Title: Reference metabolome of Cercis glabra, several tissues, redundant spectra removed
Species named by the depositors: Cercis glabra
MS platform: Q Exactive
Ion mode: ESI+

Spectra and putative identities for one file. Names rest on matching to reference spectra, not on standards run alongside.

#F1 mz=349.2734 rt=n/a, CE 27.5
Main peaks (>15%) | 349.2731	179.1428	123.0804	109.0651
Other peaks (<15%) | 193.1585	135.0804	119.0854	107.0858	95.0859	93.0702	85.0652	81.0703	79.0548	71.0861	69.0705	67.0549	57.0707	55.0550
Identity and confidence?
The ion is C22H37O3+. Class: Fatty Acyls.
Peak assignments: 349.2731 = precursor; 179.1428 = C12H19O+ (loss of C10H18O2); 123.0804 = C8H11O+; 109.0651 = C7H9O+; 95.0859 = C7H11+; 81.0703 = C6H9+; 57.0707 = C4H9+

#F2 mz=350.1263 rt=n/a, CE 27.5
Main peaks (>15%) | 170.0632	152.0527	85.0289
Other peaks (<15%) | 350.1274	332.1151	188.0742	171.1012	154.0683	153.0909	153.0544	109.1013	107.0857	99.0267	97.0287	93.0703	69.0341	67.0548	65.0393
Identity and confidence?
Likely formula C14H23NO7S ([M+H]+, ion C14H24NO7S+).
Peak assignments: 350.1274 = precursor; 332.1151 = C14H22NO6S+ (loss of H2O); 188.0742 = C8H14NO2S+ (loss of C6H10O5); 171.1012 = C9H15O3+ (loss of C5H9NO4S); 170.0632 = C8H12NOS+ (loss of C6H12O6); 154.0683 = C8H12NS+ (loss of C6H12O7); 153.0909 = C9H13O2+ (loss of C5H11NO5S); 152.0527 = C8H10NS+ (loss of C6H14O7); 109.1013 = C8H13+; 107.0857 = C8H11+; 99.0267 = C5H7S+; 97.0287 = C5H5O2+; 93.0703 = C7H9+; 85.0289 = C4H5O2+; 69.0341 = C4H5O+; 67.0548 = C5H7+; 65.0393 = C5H5+

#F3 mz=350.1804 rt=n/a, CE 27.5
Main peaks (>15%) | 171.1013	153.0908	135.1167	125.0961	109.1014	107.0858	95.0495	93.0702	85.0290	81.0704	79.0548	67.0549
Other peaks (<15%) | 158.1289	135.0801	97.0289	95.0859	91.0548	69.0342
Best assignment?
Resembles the [M+NH4]+ spectrum of [(2S,3R,4S,5S,6R)-3,4,5-trihydroxy-6-(hydroxymethyl)oxan-2-yl] (2E,6E)-8-hydroxy-2,6-dimethylocta-2,6-dienoate (CC(=CCO)CCC=C(C)C(=O)OC1OC(CO)C(O)C(O)C1O, m/z 364.1966); the precursor differs by -CH2. That gives C15H24O8 ([M+NH4]+). The link is tentative.
Peak assignments: 171.1013 = C9H15O3+ (loss of C6H13NO5); 153.0908 = C9H13O2+ (loss of C6H15NO6); 135.0801 = C9H11O+; 125.0961 = C8H13O+; 109.1014 = C8H13+; 107.0858 = C8H11+; 97.0289 = C5H5O2+; 95.0859 = C7H11+; 95.0495 = C6H7O+; 93.0702 = C7H9+; 91.0548 = C7H7+; 85.0290 = C4H5O2+; 81.0704 = C6H9+; 79.0548 = C6H7+; 69.0342 = C4H5O+; 67.0549 = C5H7+

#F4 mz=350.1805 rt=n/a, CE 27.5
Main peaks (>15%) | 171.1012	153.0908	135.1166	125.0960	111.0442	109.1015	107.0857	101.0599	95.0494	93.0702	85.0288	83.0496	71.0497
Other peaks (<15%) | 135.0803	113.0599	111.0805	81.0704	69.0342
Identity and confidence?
Likely formula C15H24O8 ([M+NH4]+, ion C15H28NO8+).
Peak assignments: 171.1012 = C9H15O3+ (loss of C6H13NO5); 153.0908 = C9H13O2+ (loss of C6H15NO6); 135.1166 = C10H15+; 135.0803 = C9H11O+; 125.0960 = C8H13O+; 113.0599 = C6H9O2+; 111.0805 = C7H11O+; 111.0442 = C6H7O2+; 109.1015 = C8H13+; 107.0857 = C8H11+; 101.0599 = C5H9O2+; 95.0494 = C6H7O+; 93.0702 = C7H9+; 85.0288 = C4H5O2+; 83.0496 = C5H7O+; 81.0704 = C6H9+; 71.0497 = C4H7O+; 69.0342 = C4H5O+

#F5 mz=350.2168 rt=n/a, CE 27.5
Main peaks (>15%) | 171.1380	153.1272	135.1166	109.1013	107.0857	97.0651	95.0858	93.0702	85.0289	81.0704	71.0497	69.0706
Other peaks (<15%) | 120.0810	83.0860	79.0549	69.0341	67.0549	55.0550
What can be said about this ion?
The ion is C16H32NO7+. Class: Prenol lipids.
Peak assignments: 171.1380 = C10H19O2+ (loss of C6H13NO5); 153.1272 = C10H17O+ (loss of C6H15NO6); 135.1166 = C10H15+; 109.1013 = C8H13+; 107.0857 = C8H11+; 97.0651 = C6H9O+; 95.0858 = C7H11+; 93.0702 = C7H9+; 85.0289 = C4H5O2+; 83.0860 = C6H11+; 81.0704 = C6H9+; 79.0549 = C6H7+; 71.0497 = C4H7O+; 69.0706 = C5H9+; 69.0341 = C4H5O+; 67.0549 = C5H7+; 55.0550 = C4H7+

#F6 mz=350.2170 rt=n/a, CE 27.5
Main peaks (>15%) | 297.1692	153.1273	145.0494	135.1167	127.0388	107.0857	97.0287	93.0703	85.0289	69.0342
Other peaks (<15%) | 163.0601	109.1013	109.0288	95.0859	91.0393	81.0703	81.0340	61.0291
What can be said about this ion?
Likely formula C16H28O7 ([M+NH4]+, ion C16H32NO7+).
Peak assignments: 297.1692 = C16H25O5+ (loss of 2 H2O + NH3); 163.0601 = C6H11O5+ (loss of C10H21NO2); 153.1273 = C10H17O+ (loss of C6H15NO6); 145.0494 = C6H9O4+; 135.1167 = C10H15+; 127.0388 = C6H7O3+; 109.1013 = C8H13+; 109.0288 = C6H5O2+; 107.0857 = C8H11+; 97.0287 = C5H5O2+; 95.0859 = C7H11+; 93.0703 = C7H9+; 91.0393 = C3H7O3+; 85.0289 = C4H5O2+; 81.0703 = C6H9+; 81.0340 = C5H5O+; 69.0342 = C4H5O+; 61.0291 = C2H5O2+

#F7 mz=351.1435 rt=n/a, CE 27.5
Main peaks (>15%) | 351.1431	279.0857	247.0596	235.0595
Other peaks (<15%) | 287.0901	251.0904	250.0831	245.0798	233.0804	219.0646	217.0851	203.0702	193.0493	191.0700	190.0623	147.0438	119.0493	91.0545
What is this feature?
Ion formula probably C18H23O7+.
Peak assignments: 351.1431 = precursor; 279.0857 = C14H15O6+ (loss of C4H8O); 250.0831 = C13H14O5+•; 247.0596 = C13H11O5+ (loss of C5H12O2); 235.0595 = C12H11O5+ (loss of C6H12O2); 233.0804 = C13H13O4+ (loss of C5H10O3); 219.0646 = C12H11O4+ (loss of C6H12O3); 147.0438 = C9H7O2+

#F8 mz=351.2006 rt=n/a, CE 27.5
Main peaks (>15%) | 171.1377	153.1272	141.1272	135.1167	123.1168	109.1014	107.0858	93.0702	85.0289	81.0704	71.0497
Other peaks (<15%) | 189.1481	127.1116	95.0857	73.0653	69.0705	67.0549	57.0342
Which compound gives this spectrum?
Likely formula C16H30O8 ([M+H]+, ion C16H31O8+).
Peak assignments: 189.1481 = C10H21O3+ (loss of C6H10O5); 171.1377 = C10H19O2+ (loss of C6H12O6); 153.1272 = C10H17O+ (loss of C6H14O7); 141.1272 = C9H17O+; 135.1167 = C10H15+; 127.1116 = C8H15O+; 123.1168 = C9H15+; 109.1014 = C8H13+; 107.0858 = C8H11+; 95.0857 = C7H11+; 93.0702 = C7H9+; 85.0289 = C4H5O2+; 81.0704 = C6H9+; 73.0653 = C4H9O+; 71.0497 = C4H7O+; 69.0705 = C5H9+; 67.0549 = C5H7+; 57.0342 = C3H5O+

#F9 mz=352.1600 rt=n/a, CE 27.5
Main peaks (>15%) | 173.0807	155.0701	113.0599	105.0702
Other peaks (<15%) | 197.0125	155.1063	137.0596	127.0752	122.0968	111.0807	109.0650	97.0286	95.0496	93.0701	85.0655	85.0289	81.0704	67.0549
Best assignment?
Likely formula C14H22O9 ([M+NH4]+, ion C14H26NO9+).
Peak assignments: 173.0807 = C8H13O4+ (loss of C6H13NO5); 155.0701 = C8H11O3+ (loss of C6H15NO6); 137.0596 = C8H9O2+; 127.0752 = C7H11O2+; 113.0599 = C6H9O2+; 111.0807 = C7H11O+; 109.0650 = C7H9O+; 105.0702 = C8H9+; 95.0496 = C6H7O+; 85.0655 = C5H9O+; 85.0289 = C4H5O2+; 81.0704 = C6H9+

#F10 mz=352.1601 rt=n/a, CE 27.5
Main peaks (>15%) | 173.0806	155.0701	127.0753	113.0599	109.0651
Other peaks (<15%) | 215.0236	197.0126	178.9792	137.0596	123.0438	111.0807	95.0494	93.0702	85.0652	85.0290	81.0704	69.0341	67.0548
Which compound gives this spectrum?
Likely formula C14H22O9 ([M+NH4]+, ion C14H26NO9+).
Peak assignments: 173.0806 = C8H13O4+ (loss of C6H13NO5); 155.0701 = C8H11O3+ (loss of C6H15NO6); 137.0596 = C8H9O2+; 127.0753 = C7H11O2+; 123.0438 = C7H7O2+; 113.0599 = C6H9O2+; 111.0807 = C7H11O+; 109.0651 = C7H9O+; 85.0652 = C5H9O+; 85.0290 = C4H5O2+; 81.0704 = C6H9+

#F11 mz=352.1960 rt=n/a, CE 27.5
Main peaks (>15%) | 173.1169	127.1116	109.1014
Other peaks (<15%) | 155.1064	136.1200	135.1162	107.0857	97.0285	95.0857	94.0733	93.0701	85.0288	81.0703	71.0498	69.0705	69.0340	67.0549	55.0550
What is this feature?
Likely formula C15H26O8 ([M+NH4]+, ion C15H30NO8+). Class: Fatty Acyls.
Peak assignments: 173.1169 = C9H17O3+ (loss of C6H13NO5); 155.1064 = C9H15O2+ (loss of C6H15NO6); 127.1116 = C8H15O+; 109.1014 = C8H13+; 107.0857 = C8H11+; 95.0857 = C7H11+; 85.0288 = C4H5O2+; 81.0703 = C6H9+; 71.0498 = C4H7O+; 69.0705 = C5H9+; 67.0549 = C5H7+

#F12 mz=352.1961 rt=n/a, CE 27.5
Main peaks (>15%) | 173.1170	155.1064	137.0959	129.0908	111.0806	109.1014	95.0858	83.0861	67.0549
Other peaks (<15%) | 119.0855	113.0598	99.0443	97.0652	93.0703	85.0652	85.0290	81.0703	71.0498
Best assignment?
Likely formula C15H26O8 ([M+NH4]+, ion C15H30NO8+). Class: Fatty Acyls.
Peak assignments: 173.1170 = C9H17O3+ (loss of C6H13NO5); 155.1064 = C9H15O2+ (loss of C6H15NO6); 137.0959 = C9H13O+; 129.0908 = C7H13O2+; 119.0855 = C9H11+; 113.0598 = C6H9O2+; 111.0806 = C7H11O+; 109.1014 = C8H13+; 99.0443 = C5H7O2+; 97.0652 = C6H9O+; 95.0858 = C7H11+; 93.0703 = C7H9+; 85.0652 = C5H9O+; 85.0290 = C4H5O2+; 83.0861 = C6H11+; 81.0703 = C6H9+; 71.0498 = C4H7O+; 67.0549 = C5H7+

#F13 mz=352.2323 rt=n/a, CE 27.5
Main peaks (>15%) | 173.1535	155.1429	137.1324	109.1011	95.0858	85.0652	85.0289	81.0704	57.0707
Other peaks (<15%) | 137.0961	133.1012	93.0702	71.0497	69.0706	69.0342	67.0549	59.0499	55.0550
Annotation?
Level 3: related to the [M+NH4]+ ion of 2-[(2E)-4-hydroxy-3,7-dimethylocta-2,6-dienoxy]-6-(hydroxymethyl)oxane-3,4,5-triol, CC(C)=CCC(O)C(C)=CCOC1OC(CO)C(O)C(O)C1O, with +H2 (+2.0157 Da). That gives C16H30O7 ([M+NH4]+). The scaffold is a hypothesis.
Peak assignments: 155.1429 = C10H19O+ (loss of C6H15NO6); 137.1324 = C10H17+; 109.1011 = C8H13+; 95.0858 = C7H11+; 93.0702 = C7H9+; 85.0652 = C5H9O+; 85.0289 = C4H5O2+; 81.0704 = C6H9+; 71.0497 = C4H7O+; 69.0706 = C5H9+; 69.0342 = C4H5O+; 67.0549 = C5H7+; 59.0499 = C3H7O+; 57.0707 = C4H9+; 55.0550 = C4H7+

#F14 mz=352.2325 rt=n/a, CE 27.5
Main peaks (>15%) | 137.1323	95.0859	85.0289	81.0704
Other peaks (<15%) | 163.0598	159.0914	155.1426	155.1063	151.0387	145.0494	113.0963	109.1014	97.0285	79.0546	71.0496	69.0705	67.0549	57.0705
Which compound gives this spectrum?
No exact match. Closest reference: 2-(hydroxymethyl)-6-[4-(hydroxymethyl)-1-propan-2-ylcyclohex-3-en-1-yl]oxyoxane-3,4,5-triol, CC(C)C1(OC2OC(CO)C(O)C(O)C2O)CC=C(CO)CC1 ([M+NH4]+ 350.2173), shifted by +2.0157 (+H2). Formula C16H30O7, [M+NH4]+. The formula is firmer than the structure.
Peak assignments: 163.0598 = C6H11O5+ (loss of C10H23NO2); 155.1426 = C10H19O+ (loss of C6H15NO6); 145.0494 = C6H9O4+; 137.1323 = C10H17+; 109.1014 = C8H13+; 97.0285 = C5H5O2+; 95.0859 = C7H11+; 85.0289 = C4H5O2+; 81.0704 = C6H9+; 79.0546 = C6H7+; 71.0496 = C4H7O+; 69.0705 = C5H9+; 67.0549 = C5H7+; 57.0705 = C4H9+

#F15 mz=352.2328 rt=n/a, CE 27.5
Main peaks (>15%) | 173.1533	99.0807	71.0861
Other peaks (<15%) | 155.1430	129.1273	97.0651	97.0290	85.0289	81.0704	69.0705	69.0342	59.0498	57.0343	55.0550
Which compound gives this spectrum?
Likely formula C16H30O7 ([M+NH4]+, ion C16H34NO7+). Class: Fatty Acyls.
Peak assignments: 173.1533 = C10H21O2+ (loss of C6H13NO5); 129.1273 = C8H17O+; 99.0807 = C6H11O+; 85.0289 = C4H5O2+; 71.0861 = C5H11+; 69.0705 = C5H9+

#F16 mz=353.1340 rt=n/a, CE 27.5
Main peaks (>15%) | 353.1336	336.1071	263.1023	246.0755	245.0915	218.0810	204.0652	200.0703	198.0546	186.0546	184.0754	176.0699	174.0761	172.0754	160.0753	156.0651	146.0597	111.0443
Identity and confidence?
C16H21N2O7+ fits the precursor and fragments; [M+H]+ of C16H20N2O7. Structure not assigned.
Peak assignments: 353.1336 = precursor; 336.1071 = C16H18NO7+ (loss of NH3); 263.1023 = C13H15N2O4+ (loss of C3H6O3); 246.0755 = C13H12NO4+ (loss of C3H9NO3); 245.0915 = C13H13N2O3+ (loss of C3H8O4); 218.0810 = C12H12NO3+ (loss of C4H9NO4); 204.0652 = C11H10NO3+ (loss of C5H11NO4); 200.0703 = C12H10NO2+ (loss of C4H11NO5); 186.0546 = C11H8NO2+ (loss of C5H13NO5); 184.0754 = C12H10NO+ (loss of C4H11NO6); 176.0699 = C10H10NO2+ (loss of C6H11NO5); 174.0761 = C7H12NO4+ (loss of C9H9NO3); 172.0754 = C11H10NO+ (loss of C5H11NO6); 160.0753 = C10H10NO+ (loss of C6H11NO6); 156.0651 = C7H10NO3+ (loss of C9H11NO4); 146.0597 = C9H8NO+; 111.0443 = C6H7O2+

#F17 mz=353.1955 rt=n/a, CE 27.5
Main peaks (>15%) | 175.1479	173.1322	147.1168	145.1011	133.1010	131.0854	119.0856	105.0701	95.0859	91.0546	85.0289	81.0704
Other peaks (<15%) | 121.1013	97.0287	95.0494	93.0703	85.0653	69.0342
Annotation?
The ion is C19H29O6+.
Peak assignments: 175.1479 = C13H19+ (loss of C6H10O6); 173.1322 = C13H17+ (loss of C6H12O6); 147.1168 = C11H15+; 145.1011 = C11H13+; 133.1010 = C10H13+; 131.0854 = C10H11+; 121.1013 = C9H13+; 119.0856 = C9H11+; 105.0701 = C8H9+; 97.0287 = C5H5O2+; 95.0859 = C7H11+; 95.0494 = C6H7O+; 93.0703 = C7H9+; 91.0546 = C7H7+; 85.0653 = C5H9O+; 85.0289 = C4H5O2+; 81.0704 = C6H9+; 69.0342 = C4H5O+

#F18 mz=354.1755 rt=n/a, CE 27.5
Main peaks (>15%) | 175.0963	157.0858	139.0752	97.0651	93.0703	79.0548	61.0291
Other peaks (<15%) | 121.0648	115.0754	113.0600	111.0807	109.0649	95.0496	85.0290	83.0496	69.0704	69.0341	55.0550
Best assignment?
Likely formula C14H24O9 ([M+NH4]+, ion C14H28NO9+).
Peak assignments: 175.0963 = C8H15O4+ (loss of C6H13NO5); 157.0858 = C8H13O3+ (loss of C6H15NO6); 139.0752 = C8H11O2+; 121.0648 = C8H9O+; 111.0807 = C7H11O+; 97.0651 = C6H9O+; 95.0496 = C6H7O+; 93.0703 = C7H9+; 85.0290 = C4H5O2+; 83.0496 = C5H7O+; 79.0548 = C6H7+; 61.0291 = C2H5O2+

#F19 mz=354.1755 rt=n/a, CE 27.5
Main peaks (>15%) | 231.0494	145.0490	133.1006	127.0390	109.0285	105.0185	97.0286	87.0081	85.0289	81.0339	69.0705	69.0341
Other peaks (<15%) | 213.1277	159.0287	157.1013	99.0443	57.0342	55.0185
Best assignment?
Likely formula C14H24O9 ([M+NH4]+, ion C14H28NO9+).
Peak assignments: 159.0287 = C6H7O5+ (loss of C8H21NO4); 157.1013 = C12H13+ (loss of C2H15NO9); 145.0490 = C6H9O4+; 133.1006 = C10H13+; 127.0390 = C6H7O3+; 109.0285 = C6H5O2+; 105.0185 = C3H5O4+; 99.0443 = C5H7O2+; 97.0286 = C5H5O2+; 87.0081 = C3H3O3+; 85.0289 = C4H5O2+; 81.0339 = C5H5O+; 69.0705 = C5H9+; 69.0341 = C4H5O+; 57.0342 = C3H5O+; 55.0185 = C3H3O+
Structure candidates for C14H24O9 [M+NH4]+, most likely first: CC(C)CCOC1OC(COC(=O)CC(=O)O)C(O)C(O)C1O (in silico) (7%); CCCCCOC1OC(COC(=O)CC(=O)O)C(O)C(O)C1O (in silico) (5%); none of these (88%)

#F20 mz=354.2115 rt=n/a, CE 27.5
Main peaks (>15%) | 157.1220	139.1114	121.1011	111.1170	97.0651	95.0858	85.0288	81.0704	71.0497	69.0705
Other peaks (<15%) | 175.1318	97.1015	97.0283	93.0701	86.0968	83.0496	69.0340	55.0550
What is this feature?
Likely formula C15H28O8 ([M+NH4]+, ion C15H32NO8+).
Peak assignments: 157.1220 = C9H17O2+ (loss of C6H15NO6); 139.1114 = C9H15O+; 121.1011 = C9H13+; 111.1170 = C8H15+; 97.1015 = C7H13+; 97.0651 = C6H9O+; 97.0283 = C5H5O2+; 95.0858 = C7H11+; 93.0701 = C7H9+; 85.0288 = C4H5O2+; 83.0496 = C5H7O+; 81.0704 = C6H9+; 71.0497 = C4H7O+; 69.0705 = C5H9+; 69.0340 = C4H5O+; 55.0550 = C4H7+

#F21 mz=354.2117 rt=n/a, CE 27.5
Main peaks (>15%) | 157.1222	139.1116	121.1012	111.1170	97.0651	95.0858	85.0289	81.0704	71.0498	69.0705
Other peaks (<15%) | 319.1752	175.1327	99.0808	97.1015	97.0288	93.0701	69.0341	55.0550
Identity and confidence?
Likely formula C15H28O8 ([M+NH4]+, ion C15H32NO8+). Class: Fatty Acyls.
Peak assignments: 319.1752 = C15H27O7+ (loss of H2O + NH3); 175.1327 = C9H19O3+ (loss of C6H13NO5); 157.1222 = C9H17O2+ (loss of C6H15NO6); 139.1116 = C9H15O+; 121.1012 = C9H13+; 111.1170 = C8H15+; 99.0808 = C6H11O+; 97.1015 = C7H13+; 97.0651 = C6H9O+; 97.0288 = C5H5O2+; 95.0858 = C7H11+; 93.0701 = C7H9+; 85.0289 = C4H5O2+; 81.0704 = C6H9+; 71.0498 = C4H7O+; 69.0705 = C5H9+; 69.0341 = C4H5O+; 55.0550 = C4H7+

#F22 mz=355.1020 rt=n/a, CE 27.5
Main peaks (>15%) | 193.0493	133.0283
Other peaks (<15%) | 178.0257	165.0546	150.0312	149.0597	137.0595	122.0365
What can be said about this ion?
Level 2: Scopolin | C16H18O9 | [M+H]+ | COc1cc2ccc(=O)oc2cc1OC1OC(CO)C(O)C(O)C1O No standard was run, so an isomer is possible.
Peak assignments: 193.0493 = C10H9O4+ (loss of C6H10O5); 178.0257 = C9H6O4+•; 149.0597 = C9H9O2+; 137.0595 = C8H9O2+; 133.0283 = C8H5O2+

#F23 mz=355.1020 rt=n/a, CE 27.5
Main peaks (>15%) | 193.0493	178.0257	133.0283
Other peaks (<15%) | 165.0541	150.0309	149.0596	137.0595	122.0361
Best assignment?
Putatively Scopolin (C16H18O9, [M+H]+): COc1cc2ccc(=O)oc2cc1OC1OC(CO)C(O)C(O)C1O A positional isomer or stereoisomer could give the same spectrum.
Peak assignments: 193.0493 = C10H9O4+ (loss of C6H10O5); 178.0257 = C9H6O4+•; 149.0596 = C9H9O2+; 137.0595 = C8H9O2+; 133.0283 = C8H5O2+

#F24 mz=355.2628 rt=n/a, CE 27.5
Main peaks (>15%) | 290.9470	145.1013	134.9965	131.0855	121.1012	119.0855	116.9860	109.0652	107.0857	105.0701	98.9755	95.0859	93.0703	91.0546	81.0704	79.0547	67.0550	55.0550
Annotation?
The ion is C24H35O2+.
Peak assignments: 145.1013 = C11H13+; 131.0855 = C10H11+; 121.1012 = C9H13+; 119.0855 = C9H11+; 109.0652 = C7H9O+; 107.0857 = C8H11+; 105.0701 = C8H9+; 95.0859 = C7H11+; 93.0703 = C7H9+; 91.0546 = C7H7+; 81.0704 = C6H9+; 79.0547 = C6H7+; 67.0550 = C5H7+; 55.0550 = C4H7+

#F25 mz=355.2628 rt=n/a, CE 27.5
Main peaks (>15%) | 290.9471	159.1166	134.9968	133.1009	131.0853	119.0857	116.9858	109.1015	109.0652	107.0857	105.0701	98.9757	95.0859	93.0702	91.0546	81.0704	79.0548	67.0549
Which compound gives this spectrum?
The ion is C24H35O2+. Class: Steroids and steroid derivatives.
Peak assignments: 159.1166 = C12H15+ (loss of C12H20O2); 133.1009 = C10H13+; 131.0853 = C10H11+; 119.0857 = C9H11+; 109.1015 = C8H13+; 109.0652 = C7H9O+; 107.0857 = C8H11+; 105.0701 = C8H9+; 95.0859 = C7H11+; 93.0702 = C7H9+; 91.0546 = C7H7+; 81.0704 = C6H9+; 79.0548 = C6H7+; 67.0549 = C5H7+

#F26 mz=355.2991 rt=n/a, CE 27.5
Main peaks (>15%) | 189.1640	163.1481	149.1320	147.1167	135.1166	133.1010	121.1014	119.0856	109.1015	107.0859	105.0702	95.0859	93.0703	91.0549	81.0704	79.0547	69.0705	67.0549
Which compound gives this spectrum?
The ion is C25H39O+.
Peak assignments: 189.1640 = C14H21+ (loss of C11H18O); 163.1481 = C12H19+ (loss of C13H20O); 149.1320 = C11H17+; 147.1167 = C11H15+; 135.1166 = C10H15+; 133.1010 = C10H13+; 121.1014 = C9H13+; 119.0856 = C9H11+; 109.1015 = C8H13+; 107.0859 = C8H11+; 105.0702 = C8H9+; 95.0859 = C7H11+; 93.0703 = C7H9+; 91.0549 = C7H7+; 81.0704 = C6H9+; 79.0547 = C6H7+; 69.0705 = C5H9+; 67.0549 = C5H7+

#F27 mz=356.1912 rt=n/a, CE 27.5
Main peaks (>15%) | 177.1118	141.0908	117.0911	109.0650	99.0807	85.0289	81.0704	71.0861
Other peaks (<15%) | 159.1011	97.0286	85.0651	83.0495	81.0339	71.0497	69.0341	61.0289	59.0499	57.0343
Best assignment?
Likely formula C14H26O9 ([M+NH4]+, ion C14H30NO9+).
Peak assignments: 177.1118 = C8H17O4+ (loss of C6H13NO5); 159.1011 = C8H15O3+ (loss of C6H15NO6); 141.0908 = C8H13O2+; 117.0911 = C6H13O2+; 109.0650 = C7H9O+; 99.0807 = C6H11O+; 97.0286 = C5H5O2+; 85.0651 = C5H9O+; 85.0289 = C4H5O2+; 81.0704 = C6H9+; 71.0861 = C5H11+; 71.0497 = C4H7O+; 69.0341 = C4H5O+; 61.0289 = C2H5O2+; 59.0499 = C3H7O+; 57.0343 = C3H5O+

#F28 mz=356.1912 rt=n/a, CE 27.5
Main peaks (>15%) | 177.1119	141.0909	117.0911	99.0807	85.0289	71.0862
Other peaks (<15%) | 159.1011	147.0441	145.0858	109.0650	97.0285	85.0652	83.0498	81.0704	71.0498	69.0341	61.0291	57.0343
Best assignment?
Likely formula C14H26O9 ([M+NH4]+, ion C14H30NO9+).
Peak assignments: 177.1119 = C8H17O4+ (loss of C6H13NO5); 159.1011 = C8H15O3+ (loss of C6H15NO6); 147.0441 = C9H7O2+; 145.0858 = C7H13O3+; 141.0909 = C8H13O2+; 117.0911 = C6H13O2+; 109.0650 = C7H9O+; 99.0807 = C6H11O+; 85.0652 = C5H9O+; 85.0289 = C4H5O2+; 81.0704 = C6H9+; 71.0862 = C5H11+; 71.0498 = C4H7O+; 69.0341 = C4H5O+; 57.0343 = C3H5O+

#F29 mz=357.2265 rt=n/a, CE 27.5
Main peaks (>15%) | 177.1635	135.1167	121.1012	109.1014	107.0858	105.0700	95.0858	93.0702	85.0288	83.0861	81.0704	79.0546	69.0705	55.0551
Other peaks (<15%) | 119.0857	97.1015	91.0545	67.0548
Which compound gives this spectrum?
Likely formula C19H32O6 ([M+H]+, ion C19H33O6+).
Peak assignments: 177.1635 = C13H21+ (loss of C6H12O6); 135.1167 = C10H15+; 121.1012 = C9H13+; 119.0857 = C9H11+; 109.1014 = C8H13+; 107.0858 = C8H11+; 105.0700 = C8H9+; 97.1015 = C7H13+; 95.0858 = C7H11+; 93.0702 = C7H9+; 91.0545 = C7H7+; 85.0288 = C4H5O2+; 83.0861 = C6H11+; 81.0704 = C6H9+; 79.0546 = C6H7+; 69.0705 = C5H9+; 67.0548 = C5H7+; 55.0551 = C4H7+
